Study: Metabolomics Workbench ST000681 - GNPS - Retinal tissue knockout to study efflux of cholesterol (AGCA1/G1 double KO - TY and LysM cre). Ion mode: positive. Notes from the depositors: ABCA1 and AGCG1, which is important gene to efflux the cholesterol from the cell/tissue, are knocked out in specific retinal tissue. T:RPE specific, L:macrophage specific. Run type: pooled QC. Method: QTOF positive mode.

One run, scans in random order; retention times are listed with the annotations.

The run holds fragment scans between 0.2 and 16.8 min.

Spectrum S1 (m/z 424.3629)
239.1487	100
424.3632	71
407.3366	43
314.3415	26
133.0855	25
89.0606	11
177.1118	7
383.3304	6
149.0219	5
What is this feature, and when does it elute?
Composition C22H50NO6+; not identified further. Likely class: Organooxygen compounds. Observed at 100 s.
Peaks: 239.1487 = C10H23O6+; 314.3415 = C20H44NO+; 407.3366 = C22H47O6+; 424.3632 = C22H50NO6+ (precursor)

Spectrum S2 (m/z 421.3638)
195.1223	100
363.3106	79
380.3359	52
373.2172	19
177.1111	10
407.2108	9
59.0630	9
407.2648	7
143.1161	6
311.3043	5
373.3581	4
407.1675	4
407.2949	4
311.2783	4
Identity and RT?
Composition C22H49N2O5+; not identified further. Another ion of the same compound would help confirm this. Observed at 103 s.
Peaks: 195.1223 = C8H19O5+; 311.3043 = C19H39N2O+; 363.3106 = C20H43O5+

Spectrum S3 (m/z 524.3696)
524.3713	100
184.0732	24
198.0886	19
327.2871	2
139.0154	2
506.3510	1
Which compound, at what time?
Composition C26H55NO7P+; not identified further. Observed at 131 s.
Peaks: 139.0154 = C3H8O4P+; 184.0732 = C5H15NO4P+; 198.0886 = C6H17NO4P+; 327.2871 = C20H39O3+; 524.3713 = C26H55NO7P+ (precursor)

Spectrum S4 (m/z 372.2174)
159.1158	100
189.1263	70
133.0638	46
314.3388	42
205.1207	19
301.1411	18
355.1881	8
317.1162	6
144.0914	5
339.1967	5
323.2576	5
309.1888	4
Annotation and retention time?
Likely formula C22H26O4 ([M+NH4]+, ion C22H30NO4+). Observed at 90 s.
Peaks: 133.0638 = C9H9O+; 159.1158 = C12H15+; 189.1263 = C13H17O+; 355.1881 = C22H27O4+

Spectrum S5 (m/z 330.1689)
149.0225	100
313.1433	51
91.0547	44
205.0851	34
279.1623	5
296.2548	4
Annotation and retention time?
Benzyl butyl phthalate, CCCCOC(=O)c1ccccc1C(=O)OCc1ccccc1 or a close isomer (C19H20O4, [M+NH4]+). Observed at 65 s.
Structure candidates for C19H20O4 [M+NH4]+, most likely first: Benzyl butyl phthalate, CCCCOC(=O)c1ccccc1C(=O)OCc1ccccc1, p=99%; not listed, p=1%
Peaks: 91.0547 = C7H7+; 149.0225 = C8H5O3+; 205.0851 = C12H13O3+; 313.1433 = C19H21O4+

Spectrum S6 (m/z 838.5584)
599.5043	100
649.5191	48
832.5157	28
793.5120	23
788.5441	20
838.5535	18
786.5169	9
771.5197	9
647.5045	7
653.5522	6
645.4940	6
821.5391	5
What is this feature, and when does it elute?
phosphatidylglycerol (or its isomer BMP); PG 40:7; C46H77O10P; [M+NH4]+. Observed at 326 s.
Peaks: 599.5043 = C39H67O4+; 653.5522 = C43H73O4+; 788.5441 = C42H79NO10P+; 838.5535 = C46H81NO10P+ (precursor)

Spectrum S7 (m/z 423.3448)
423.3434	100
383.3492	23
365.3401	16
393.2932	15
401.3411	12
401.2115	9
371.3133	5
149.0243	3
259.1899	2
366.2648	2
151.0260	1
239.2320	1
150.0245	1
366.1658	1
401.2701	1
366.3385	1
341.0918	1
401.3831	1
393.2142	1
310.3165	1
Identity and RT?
Likely formula C24H48O4 ([M+Na]+, ion C24H48NaO4+). Another ion of the same compound would help confirm this. Observed at 217 s.
Peaks: 259.1899 = C14H27O4+; 371.3133 = C22H43O4+; 383.3492 = C24H47O3+; 423.3434 = C24H48NaO4+ (precursor)

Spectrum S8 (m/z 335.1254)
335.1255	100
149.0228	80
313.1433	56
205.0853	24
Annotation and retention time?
Composition C16H24KO5+; not identified further. Another ion of the same compound would help confirm this. Observed at 65 s.
Peaks: 149.0228 = C8H5O3+; 205.0853 = C12H13O3+; 335.1255 = C16H24KO5+ (precursor)

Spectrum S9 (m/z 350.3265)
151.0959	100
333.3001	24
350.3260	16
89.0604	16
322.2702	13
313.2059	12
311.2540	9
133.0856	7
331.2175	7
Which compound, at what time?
Likely formula C19H40O4 ([M+NH4]+, ion C19H44NO4+). Likely class: Organooxygen compounds. Observed at 136 s.
Structure candidates for C19H40O4 [M+NH4]+, most likely first: 2-[2-(2-tridecoxyethoxy)ethoxy]ethanol, CCCCCCCCCCCCCOCCOCCOCCO, p=50%; not listed, p=50%
Peaks: 151.0959 = C6H15O4+; 333.3001 = C19H41O4+; 350.3260 = C19H44NO4+ (precursor)

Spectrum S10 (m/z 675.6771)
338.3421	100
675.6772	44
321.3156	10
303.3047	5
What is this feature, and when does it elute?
Composition C44H87N2O2+; not identified further. Likely class: Fatty Acyls. Observed at 268 s.
Peaks: 303.3047 = C22H39+; 321.3156 = C22H41O+; 338.3421 = C22H44NO+; 675.6772 = C44H87N2O2+ (precursor)

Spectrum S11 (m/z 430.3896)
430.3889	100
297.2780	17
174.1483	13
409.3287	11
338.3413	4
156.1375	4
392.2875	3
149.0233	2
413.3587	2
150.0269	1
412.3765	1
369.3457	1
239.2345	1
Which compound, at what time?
Likely formula C25H51NO4 ([M+H]+, ion C25H52NO4+). Observed at 241 s.
Structure candidates for C25H51NO4 [M+H]+, most likely first: CCCCCCCCCCCCCCCC(=O)OC(C)CN(CC(C)O)CC(C)O (in silico), p=17%; not listed, p=83%
Peaks: 156.1375 = C9H18NO+; 174.1483 = C9H20NO2+; 297.2780 = C19H37O2+; 338.3413 = C22H44NO+; 412.3765 = C25H50NO3+; 430.3889 = C25H52NO4+ (precursor)

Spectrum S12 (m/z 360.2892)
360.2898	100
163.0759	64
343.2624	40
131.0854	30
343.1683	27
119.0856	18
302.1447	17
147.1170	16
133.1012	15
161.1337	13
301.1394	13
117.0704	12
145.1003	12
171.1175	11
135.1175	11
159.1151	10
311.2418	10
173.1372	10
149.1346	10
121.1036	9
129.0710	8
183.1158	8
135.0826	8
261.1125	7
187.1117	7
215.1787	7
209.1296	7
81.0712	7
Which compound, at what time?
Composition C23H38NO2+; not identified further. Observed at 224 s.
Peaks: 117.0704 = C9H9+; 119.0856 = C9H11+; 131.0854 = C10H11+; 133.1012 = C10H13+; 135.1175 = C10H15+; 145.1003 = C11H13+; 147.1170 = C11H15+; 163.0759 = C10H11O2+; 171.1175 = C13H15+; 183.1158 = C14H15+; 187.1117 = C13H15O+; 215.1787 = C16H23+; 343.2624 = C23H35O2+; 360.2898 = C23H38NO2+ (precursor)

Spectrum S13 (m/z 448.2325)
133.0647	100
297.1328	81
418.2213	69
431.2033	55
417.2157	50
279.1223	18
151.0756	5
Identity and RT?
Composition C24H34NO7+; not identified further. Observed at 42 s.
Peaks: 133.0647 = C9H9O+; 151.0756 = C9H11O2+; 279.1223 = C15H19O5+; 297.1328 = C15H21O6+; 417.2157 = C23H31NO6+•; 418.2213 = C23H32NO6+; 431.2033 = C24H31O7+

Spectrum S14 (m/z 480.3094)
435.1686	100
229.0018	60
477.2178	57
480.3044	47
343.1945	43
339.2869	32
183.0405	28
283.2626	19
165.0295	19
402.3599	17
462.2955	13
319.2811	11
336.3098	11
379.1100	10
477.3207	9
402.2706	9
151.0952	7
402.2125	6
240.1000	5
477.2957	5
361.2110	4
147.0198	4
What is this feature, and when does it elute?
Fragments are those of a lysophosphatidylethanolamine. Mass fits LPE 18:1, C23H46NO7P, as [M+H]+. Observed at 109 s.
Peaks: 147.0198 = C5H8O3P+; 183.0405 = C5H12O5P+; 240.1000 = C8H19NO5P+; 283.2626 = C18H35O2+; 339.2869 = C21H39O3+; 462.2955 = C23H45NO6P+; 480.3044 = C23H47NO7P+ (precursor)

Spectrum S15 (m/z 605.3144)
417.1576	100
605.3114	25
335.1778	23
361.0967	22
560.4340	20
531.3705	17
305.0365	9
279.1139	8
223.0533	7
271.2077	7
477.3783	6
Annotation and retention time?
Likely formula C33H50O6P2 ([M+H]+, ion C33H51O6P2+). Likely class: Benzene and substituted derivatives. Observed at 277 s.
Structure candidates for C33H50O6P2 [M+H]+, most likely first: Bis (2,4-di-tert-butylphenyl) pentaerythritol diphosphite, CC(C)(C)c1ccc(OP2OCC3(CO2)COP(Oc2ccc(C(C)(C)C)cc2C(C)(C)C)OC3)c(C(C)(C)C)c1, p=30%; CC(C)(C)c1cccc(C(C)(C)C)c1OP1OCC2(CO1)COP(Oc1c(C(C)(C)C)cccc1C(C)(C)C)OC2, p=6%; CC(C)Cc1ccc(OP2OCC3(COP(Oc4ccc(C(C)(C)C)cc4CC(C)C)OC3)CO2)c(C(C)(C)C)c1, p=4%; not listed, p=60%
Peaks: 279.1139 = C15H20O3P+; 335.1778 = C19H28O3P+; 361.0967 = C15H23O6P2+; 417.1576 = C19H31O6P2+; 605.3114 = C33H51O6P2+ (precursor)

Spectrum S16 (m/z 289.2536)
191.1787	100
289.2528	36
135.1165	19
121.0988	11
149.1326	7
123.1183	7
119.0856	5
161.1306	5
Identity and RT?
Composition C20H33O+; not identified further. Observed at 126 s.
Peaks: 119.0856 = C9H11+; 135.1165 = C10H15+; 149.1326 = C11H17+; 191.1787 = C14H23+; 289.2528 = C20H33O+ (precursor)

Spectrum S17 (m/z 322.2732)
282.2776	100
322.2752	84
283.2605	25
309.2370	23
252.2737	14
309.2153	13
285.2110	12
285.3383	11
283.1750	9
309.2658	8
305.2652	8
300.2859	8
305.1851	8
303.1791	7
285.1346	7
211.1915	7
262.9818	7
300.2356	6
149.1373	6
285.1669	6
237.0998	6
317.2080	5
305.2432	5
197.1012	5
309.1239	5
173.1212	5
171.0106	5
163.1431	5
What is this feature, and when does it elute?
Composition C20H36NO2+; not identified further. Observed at 106 s.

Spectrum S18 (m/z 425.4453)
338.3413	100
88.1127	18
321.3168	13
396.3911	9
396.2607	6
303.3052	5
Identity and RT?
Composition C27H57N2O+; not identified further. Observed at 269 s.
Peaks: 88.1127 = C5H14N+; 338.3413 = C22H44NO+
